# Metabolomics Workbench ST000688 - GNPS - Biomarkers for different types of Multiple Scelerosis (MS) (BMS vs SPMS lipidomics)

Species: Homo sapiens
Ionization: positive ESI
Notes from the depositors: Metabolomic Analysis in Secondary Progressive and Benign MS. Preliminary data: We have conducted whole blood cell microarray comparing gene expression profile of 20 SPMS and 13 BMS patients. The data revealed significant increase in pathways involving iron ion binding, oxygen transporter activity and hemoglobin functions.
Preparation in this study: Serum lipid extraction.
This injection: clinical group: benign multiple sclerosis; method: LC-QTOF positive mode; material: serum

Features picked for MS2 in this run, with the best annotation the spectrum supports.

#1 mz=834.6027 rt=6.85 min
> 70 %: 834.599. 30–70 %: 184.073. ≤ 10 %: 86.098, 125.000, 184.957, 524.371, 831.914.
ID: PC 40:6, C48H84NO8P, [M+H]+; phosphatidylcholine by its class-specific fragments.
Assigned peaks: 834.599 C48H85NO8P+ (precursor); 184.073 C5H15NO4P+; 125.000 C2H6O4P+

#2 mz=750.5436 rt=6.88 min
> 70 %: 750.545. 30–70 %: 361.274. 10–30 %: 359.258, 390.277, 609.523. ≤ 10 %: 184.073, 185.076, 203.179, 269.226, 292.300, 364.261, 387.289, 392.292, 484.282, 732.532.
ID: Composition C43H77NO7P+; not identified further.
Assigned peaks: 750.545 C43H77NO7P+ (precursor); 732.532 C43H75NO6P+ (H2O lost); 609.523 C41H69O3+; 484.282 C25H43NO6P+; 387.289 C25H39O3+; 361.274 C23H37O3+; 359.258 C23H35O3+; 292.300 C20H38N+; 203.179 C15H23+; 184.073 C5H15NO4P+

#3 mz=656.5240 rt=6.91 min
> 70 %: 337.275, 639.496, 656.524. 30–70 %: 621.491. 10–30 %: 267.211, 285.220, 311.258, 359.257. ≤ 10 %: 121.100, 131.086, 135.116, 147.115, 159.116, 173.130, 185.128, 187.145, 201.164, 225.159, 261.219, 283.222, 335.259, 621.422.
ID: diacylglycerol; DG 18:2_20:5; C41H66O5; [M+NH4]+.
Assigned peaks: 656.524 C41H70NO5+ (precursor); 639.496 C41H67O5+ (NH3 lost); 621.491 C41H65O4+ (H2O + NH3 lost); 359.257 C23H35O3+; 337.275 C21H37O3+; 335.259 C21H35O3+; 311.258 C19H35O3+; 285.220 C20H29O+; 267.211 C20H27+; 201.164 C15H21+

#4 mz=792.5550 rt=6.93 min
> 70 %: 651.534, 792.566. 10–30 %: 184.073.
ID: Composition C45H79NO8P+; not identified further. Likely class: Glycerophospholipids.
Assigned peaks: 651.534 C43H71O4+; 184.073 C5H15NO4P+

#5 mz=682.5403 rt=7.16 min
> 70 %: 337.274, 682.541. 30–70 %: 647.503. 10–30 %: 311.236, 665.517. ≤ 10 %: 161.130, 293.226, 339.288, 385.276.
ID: Level 3: DG 18:2_22:6 | C43H68O5 | [M+NH4]+.
Assigned peaks: 682.541 C43H72NO5+ (precursor); 665.517 C43H69O5+ (NH3 lost); 647.503 C43H67O4+ (H2O + NH3 lost); 337.274 C21H37O3+; 311.236 C22H31O+; 293.226 C22H29+

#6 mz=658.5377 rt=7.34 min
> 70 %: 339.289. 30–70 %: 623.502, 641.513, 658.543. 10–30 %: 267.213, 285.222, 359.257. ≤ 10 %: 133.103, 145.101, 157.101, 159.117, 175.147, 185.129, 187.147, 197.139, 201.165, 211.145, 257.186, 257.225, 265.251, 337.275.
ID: Level 3: DG 18:1_20:5 | C41H68O5 | [M+NH4]+.
Assigned peaks: 658.543 C41H72NO5+ (precursor); 641.513 C41H69O5+ (NH3 lost); 623.502 C41H67O4+ (H2O + NH3 lost); 359.257 C23H35O3+; 339.289 C21H39O3+; 337.275 C21H37O3+; 285.222 C20H29O+; 257.225 C19H29+; 201.165 C15H21+; 157.101 C12H13+

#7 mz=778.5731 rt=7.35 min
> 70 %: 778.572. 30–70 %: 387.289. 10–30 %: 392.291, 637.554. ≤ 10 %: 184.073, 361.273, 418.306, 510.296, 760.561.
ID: Composition C45H81NO7P+; not identified further.
Assigned peaks: 778.572 C45H81NO7P+ (precursor); 760.561 C45H79NO6P+ (H2O lost); 637.554 C43H73O3+; 510.296 C27H45NO6P+; 418.306 C22H45NO4P+; 392.291 C20H43NO4P+; 387.289 C25H39O3+; 361.273 C23H37O3+; 184.073 C5H15NO4P+

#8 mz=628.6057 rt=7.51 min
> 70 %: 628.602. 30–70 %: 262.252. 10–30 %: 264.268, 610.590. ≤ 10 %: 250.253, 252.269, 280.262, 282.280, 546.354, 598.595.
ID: [M+H-H2O]+ of Cer 42:3;O2, C42H79NO3 (rule-based lipid annotation).
Assigned peaks: 628.602 C42H78NO2+ (precursor); 610.590 C42H76NO+ (H2O lost); 598.595 C41H76NO+ (CH2O lost); 282.280 C18H36NO+; 280.262 C18H34NO+; 264.268 C18H34N+; 262.252 C18H32N+; 250.253 C17H32N+

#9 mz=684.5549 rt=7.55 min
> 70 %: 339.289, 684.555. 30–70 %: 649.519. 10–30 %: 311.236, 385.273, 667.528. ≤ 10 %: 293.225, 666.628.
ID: [M+NH4]+ of DG 18:1_22:6, C43H70O5 (rule-based lipid annotation).
Assigned peaks: 684.555 C43H74NO5+ (precursor); 667.528 C43H71O5+ (NH3 lost); 649.519 C43H69O4+ (H2O + NH3 lost); 385.273 C25H37O3+; 339.289 C21H39O3+; 311.236 C22H31O+; 293.225 C22H29+

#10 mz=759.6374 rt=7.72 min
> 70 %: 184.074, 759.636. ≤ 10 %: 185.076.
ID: Level 3: SM 38:1;O2 | C43H87N2O6P | [M+H]+.
Assigned peaks: 759.636 C43H88N2O6P+ (precursor); 184.074 C5H15NO4P+

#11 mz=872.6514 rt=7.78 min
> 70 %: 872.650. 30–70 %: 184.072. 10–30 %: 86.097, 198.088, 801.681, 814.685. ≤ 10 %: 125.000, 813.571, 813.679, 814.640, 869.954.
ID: Level 3: PC O-44:8 | C52H90NO7P | [M+H]+.
Assigned peaks: 872.650 C52H91NO7P+ (precursor); 198.088 C6H17NO4P+; 184.072 C5H15NO4P+; 125.000 C2H6O4P+; 86.097 C5H12N+

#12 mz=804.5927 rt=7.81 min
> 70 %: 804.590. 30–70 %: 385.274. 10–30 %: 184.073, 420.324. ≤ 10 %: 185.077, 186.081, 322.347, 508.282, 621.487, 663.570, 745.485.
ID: Composition C47H83NO7P+; not identified further. Likely class: Glycerophospholipids.
Assigned peaks: 804.590 C47H83NO7P+ (precursor); 663.570 C45H75O3+; 508.282 C27H43NO6P+; 385.274 C25H37O3+; 184.073 C5H15NO4P+
